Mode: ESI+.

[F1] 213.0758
57.0704   19.6 C4H9+, 68.9975   7.6 C3HO2+, 79.0544   4.9 C6H7+, 81.0702   2.9, 83.0494   2.5, 85.0651   2.7, 93.0701   6.3 C7H9+, 95.0491   3.8, 95.0857   3.7, 97.0649   3.0, 99.0444   2.2, 105.0700   2.7, 107.0492   9.2 C7H7O+, 107.0856   10.7 C8H11+, 109.0649   3.3, 111.0077   25.4 C5H3O3+, 111.0804   2.9, 121.1013   6.1, 125.0597   8.5 C7H9O2+ (C3H4O3 lost), 125.0964   5.1 C8H13O+ (C2O4 lost), 129.0183   2.7, 131.0853   4.0, 135.0441   3.4, 135.0808   4.6 C9H11O+ (CH2O4 lost), 139.0027   100.0, 139.0755   3.4, 140.0469   9.5, 149.0963   8.6, 153.0911   8.1, 155.0704   10.6 C8H11O3+ (C2H2O2 lost), 157.0134   55.5 C6H5O5+ (C4H8 lost), 163.0393   8.7 C9H7O3+ (CH6O2 lost), 167.0705   10.1 C9H11O3+ (CH2O2 lost), 167.1073   5.5, 177.1634   2.3, 195.1013   6.7
What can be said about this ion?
C10H13O5+; most likely C10H12O5 as [M+H]+. No structure assigned. tR 163 s.
Structure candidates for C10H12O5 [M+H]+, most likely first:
butyl 2-(2,5-dioxofuran-3-yl)acetate, CCCCOC(=O)CC1=CC(=O)OC1=O (0.08)
5-butoxycarbonylfuran-2-carboxylic acid, CCCCOC(=O)c1ccc(C(=O)O)o1 (0.04)
CC(C)COC(=O)C=C1C=C(O)C(=O)O1 (0.04)
not listed (0.84)

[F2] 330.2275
81.0702   13.5 C6H9+, 95.0860   26.0 C7H11+, 99.0443   54.6 C5H7O2+, 101.0600   14.5 C5H9O2+, 107.0857   32.6 C8H11+, 109.0652   30.6 C7H9O+, 119.0859   16.3 C9H11+, 121.1016   13.8 C9H13+, 123.0803   28.6 C8H11O+, 125.0961   71.7 C8H13O+, 127.0759   20.5 C7H11O2+, 135.0812   26.6 C9H11O+, 137.0965   18.5 C9H13O+, 139.0757   13.9 C8H11O2+, 141.0916   18.0 C8H13O2+, 149.0969   29.3 C10H13O+, 151.0760   15.9 C9H11O2+, 155.1074   24.9 C9H15O2+, 159.1181   20.7, 165.0919   17.6 C10H13O2+, 167.1066   58.3 C10H15O2+, 168.1105   16.6, 183.1022   20.0 C10H15O3+, 201.1285   16.7 C14H17O+, 209.1177   39.5, 211.1337   15.1 C12H19O3+, 219.1391   16.6 C14H19O2+, 249.1479   40.9 C15H21O3+ (C2H11NO2 lost), 259.1694   34.7 C17H23O2+ (H9NO3 lost), 267.1595   100.0 C15H23O4+ (C2H9NO lost), 276.1669   14.2, 277.1464   15.4, 277.1809   35.2 C17H25O3+ (2 H2O + NH3 lost), 294.1798   21.6, 295.1594   14.3, 295.1922   34.2
Which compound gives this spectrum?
C17H32NO5+; most likely C17H28O5 as [M+NH4]+. No structure assigned. tR 180 s.

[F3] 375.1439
55.0185   12.9 C3H3O+, 73.0287   82.7 C3H5O2+, 97.0649   8.3 C6H9O+, 99.0440   11.3 C5H7O2+, 107.0855   7.8 C8H11+, 109.0646   8.6 C7H9O+, 123.0807   11.3 C8H11O+, 125.0961   8.9 C8H13O+, 137.0599   100.0 C8H9O2+, 149.0599   21.2 C9H9O2+, 151.0755   15.3 C9H11O2+, 161.0600   74.1 C10H9O2+, 163.0758   13.6 C10H11O2+, 167.0705   18.3 C9H11O3+, 177.0913   26.3 C11H13O2+, 179.0703   10.5 C10H11O3+, 191.0704   16.0 C11H11O3+, 193.0864   13.4 C11H13O3+, 213.0920   8.7 C14H13O2+, 225.0911   15.5 C15H13O2+, 233.0804   8.4 C13H13O4+, 241.0872   10.4 C15H13O3+, 253.0860   89.5 C16H13O3+, 270.0892   36.4 C16H14O4+•, 273.1124   28.4 C16H17O4+, 283.0976   13.5 C17H15O4+ (C3H8O3 lost), 285.1122   51.8 C17H17O4+ (C3H6O3 lost), 295.0958   8.4, 297.1126   7.5 C18H17O4+ (C2H6O3 lost), 299.0901   9.4, 311.0921   38.9 C18H15O5+ (C2H8O2 lost), 325.1072   23.3 C19H17O5+ (CH6O2 lost), 331.1177   14.5 C18H19O6+ (C2H4O lost), 345.1360   12.8, 357.1342   43.4 C20H21O6+ (H2O lost), 375.1447   22.8 C20H23O7+ precursor
Best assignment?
Composition C20H23O7+; not identified further. tR 183 s.

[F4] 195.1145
55.0184   4.5, 55.0548   100.0 C4H7+, 57.0704   44.7 C4H9+, 73.0651   61.5, 79.0547   3.9, 81.0702   3.2, 83.0492   3.8, 89.0599   7.3, 91.0543   2.6, 93.0699   8.4 C7H9+, 95.0493   2.8, 95.0857   5.3 C7H11+, 97.0650   5.1, 105.0702   2.5, 107.0495   4.3, 107.0856   10.3 C8H11+ (C5H5Na lost), 109.0648   4.7, 111.0443   5.2, 119.0858   2.8, 121.0650   2.7, 121.1014   9.6 C9H13+ (C4H3Na lost), 125.0598   5.1, 125.0961   4.2, 129.1274   6.6, 131.0859   5.9 C10H11+ (C3H5Na lost), 135.0807   6.3, 135.1172   3.2, 137.0963   2.5, 139.1118   8.6, 149.0963   11.2, 159.0803   3.6, 159.1172   2.4, 167.1070   14.9, 177.0549   3.3, 177.0908   6.8, 177.1278   2.7
Best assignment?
Composition C13H16Na+; not identified further. Another ion of the same compound would help confirm this. tR 170 s.

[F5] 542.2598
54.9642   4.4, 86.0966   6.2, 131.0489   6.8 C9H7O+, 133.0653   29.8 C9H9O+, 137.0598   100.0 C8H9O2+, 151.0757   12.5 C9H11O2+, 163.0753   53.9 C10H11O2+, 184.0736   65.7 C9H12O4+•, 189.0913   7.8 C12H13O2+, 202.8112   5.4, 203.1064   9.6 C13H15O2+, 295.1335   15.2 C19H19O3+, 327.1609   26.6
Best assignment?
Formula only (level 4): ion C26H40NO11+; adduct uncertain. tR 172 s.

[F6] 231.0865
57.0704   8.1 C4H9+, 68.9975   6.9 C3HO2+, 69.0339   7.0 C4H5O+, 69.0704   7.6 C5H9+, 79.0545   7.8 C6H7+, 81.0700   12.2 C6H9+, 83.0857   11.6 C6H11+, 93.0701   12.1 C7H9+, 97.0650   11.2 C6H9O+, 99.0442   9.1 C5H7O2+, 101.0599   8.2 C5H9O2+, 107.0855   11.6 C8H11+, 111.0806   23.3 C7H11O+, 119.0855   7.2 C9H11+, 121.0650   16.5 C8H9O+, 121.1014   13.3, 125.0598   44.3 C7H9O2+, 125.0957   8.0 C8H13O+, 127.0756   10.0 C7H11O2+, 129.0184   100.0 C5H5O4+, 131.0854   8.7, 133.1012   7.4, 139.0755   27.1 C8H11O2+ (C2H4O4 lost), 149.0598   13.4 C9H9O2+ (CH6O4 lost), 149.0962   19.0, 153.1275   15.3, 167.0705   19.4 C9H11O3+ (CH2O2 + H2O lost), 167.1070   8.2, 173.0962   10.0, 175.0968   9.2 C8H15O4+ (C2O2 lost), 185.0818   16.9 C9H13O4+ (CH2O2 lost), 185.1328   7.9, 195.1178   7.3, 195.1371   9.5, 213.1107   18.1, 213.1492   10.9
Identity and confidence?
Composition C10H15O6+; not identified further. tR 156 s.

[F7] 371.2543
59.0497   9.7 C3H7O+, 71.0495   26.5 C4H7O+, 73.0286   4.9 C3H5O2+, 81.0701   5.3 C6H9+, 87.0441   3.3, 89.0598   100.0, 95.0856   5.3 C7H11+, 99.0440   2.3, 102.0677   2.7, 107.0855   2.1, 109.0650   2.1, 117.0547   51.2 C5H9O3+, 121.1011   2.8, 133.0860   11.8, 133.1009   2.2, 135.0652   64.7 C5H11O4+, 145.1014   2.1, 160.0608   2.5, 163.1113   2.4, 167.1076   2.1, 177.1123   4.1, 177.1635   2.0, 209.1538   3.4, 220.1693   3.8, 237.1964   72.3 C14H25N2O+, 353.2430   5.2 C19H33N2O4+ (H2O lost), 371.2545   75.8 C19H35N2O5+ precursor
Best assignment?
Composition C19H35N2O5+; not identified further. tR 184 s.

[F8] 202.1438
69.0704   3.0, 71.0859   10.5, 81.0701   2.8 C6H9+, 85.0650   2.5 C5H9O+, 86.0602   100.0 C4H8NO+, 87.0442   8.1 C4H7O2+, 93.0701   2.5 C7H9+, 97.1013   2.1 C7H13+, 99.0805   6.3 C6H11O+, 104.0707   16.8 C4H10NO2+ (C6H10O lost), 107.0855   2.3 C8H11+ (C2H9NO3 lost), 121.1013   9.3 C9H13+ (CH7NO3 lost), 138.1273   4.5 C9H16N+ (CH2O2 + H2O lost), 139.1121   4.1 C9H15O+ (CH5NO2 lost), 149.0962   3.8 C10H13O+ (2 H2O + NH3 lost), 166.1227   3.0 C10H16NO+ (2 H2O lost), 167.1068   5.1 C10H15O2+ (H2O + NH3 lost), 184.1335   22.1 C10H18NO2+ (H2O lost)
Identity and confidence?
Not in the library, but it fragments like Val-C6:0 (CCCCCC(=O)NC(C(=O)O)C(C)C) offset by -14.0157 = -CH2. (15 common, 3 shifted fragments) Formula C10H19NO3, [M+H]+. Most simply one CH2 fewer (demethylated form or lower homolog), position undetermined. The formula is firmer than the structure. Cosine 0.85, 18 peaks. tR 171 s.

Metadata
Sample origin: Homo sapiens
Mass spectrometer: Q Exactive
Material: skin swab
Project: Pharm vs Control Skin study
Tags: Skin, Metabolomics, Drugs
